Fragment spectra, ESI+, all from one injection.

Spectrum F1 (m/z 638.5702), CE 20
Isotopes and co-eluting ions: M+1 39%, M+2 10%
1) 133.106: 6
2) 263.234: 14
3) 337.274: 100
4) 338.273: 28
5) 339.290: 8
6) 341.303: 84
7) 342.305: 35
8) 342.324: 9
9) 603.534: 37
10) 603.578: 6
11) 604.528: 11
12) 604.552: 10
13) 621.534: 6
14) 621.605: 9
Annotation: [M+NH4]+ of DG 18:0_18:2, C39H72O5 (rule-based lipid annotation). Retention 334 s.
Peak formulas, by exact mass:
604.528: C38H70NO4+ loss of CH6O
603.534: C39H71O4+ loss of H2O + NH3
341.303: C21H41O3+
339.290: C21H39O3+
337.274: C21H37O3+

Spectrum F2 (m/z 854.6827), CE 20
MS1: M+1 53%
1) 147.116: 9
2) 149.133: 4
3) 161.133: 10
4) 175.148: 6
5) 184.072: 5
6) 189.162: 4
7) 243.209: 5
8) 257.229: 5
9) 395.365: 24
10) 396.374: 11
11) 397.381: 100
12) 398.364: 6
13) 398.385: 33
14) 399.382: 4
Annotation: C53H92NO7+; most likely C53H88O7 as [M+NH4]+. No structure assigned. Likely class: Steroids and steroid derivatives. (p = 0.92). Retention 337 s.
Peak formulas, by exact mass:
398.364: C24H48NO3+
397.381: C29H49+
395.365: C29H47+
243.209: C18H27+
175.148: C13H19+
161.133: C12H17+
147.116: C11H15+
Ranked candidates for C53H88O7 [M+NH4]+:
CCCCCC=CCC=CCC=CCCCCC(=O)OCC1OC(OC2CCC3(C)C(=CCC4C3CCC3(C)C(C(C)CCC(CC)C(C)C)CCC43)C2)C(O)C(O)C1O (in silico) (15%)
something else (85%)

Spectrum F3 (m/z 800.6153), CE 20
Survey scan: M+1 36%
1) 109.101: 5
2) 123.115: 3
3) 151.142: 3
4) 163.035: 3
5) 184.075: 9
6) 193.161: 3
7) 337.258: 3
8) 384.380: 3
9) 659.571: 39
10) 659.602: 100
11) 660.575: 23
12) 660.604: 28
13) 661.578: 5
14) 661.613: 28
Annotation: Composition C45H87NO8P+; not identified further. Likely class: Glycerophospholipids. (p = 1.00). Retention 336 s.
Peak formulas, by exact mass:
661.613: C43H81O4+
659.602: C43H79O4+
659.571: C39H80O5P+
109.101: C8H13+

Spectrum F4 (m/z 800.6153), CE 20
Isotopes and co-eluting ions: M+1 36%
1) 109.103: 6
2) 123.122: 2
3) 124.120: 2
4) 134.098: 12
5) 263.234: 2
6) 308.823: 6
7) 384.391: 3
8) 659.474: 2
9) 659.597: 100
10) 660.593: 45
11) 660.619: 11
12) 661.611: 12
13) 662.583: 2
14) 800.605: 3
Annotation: phosphatidylethanolamine; PE 40:2; C45H86NO8P; [M+H]+. Retention 335 s.
Peak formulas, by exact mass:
661.611: C43H81O4+
660.593: C42H78NO4+
659.597: C43H79O4+

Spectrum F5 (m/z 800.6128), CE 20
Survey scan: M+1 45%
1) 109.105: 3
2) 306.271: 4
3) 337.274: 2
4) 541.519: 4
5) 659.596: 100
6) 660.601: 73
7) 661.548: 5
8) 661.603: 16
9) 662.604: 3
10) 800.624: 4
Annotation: PE 40:2, C45H86NO8P, [M+H]+; phosphatidylethanolamine by its class-specific fragments. Retention 334 s.
Peak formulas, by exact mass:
800.624: C45H87NO8P+ precursor
660.601: C39H83NO4P+
659.596: C43H79O4+

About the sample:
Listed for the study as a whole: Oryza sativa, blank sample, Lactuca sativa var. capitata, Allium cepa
Mass spectrometer: Waters Xevo G2 Q-Tof
Run details: tissue: leaf, stem; organism: Helianthus annuus; growth med: soil (promix and vermiculite); cultivar: Fresh orange
Data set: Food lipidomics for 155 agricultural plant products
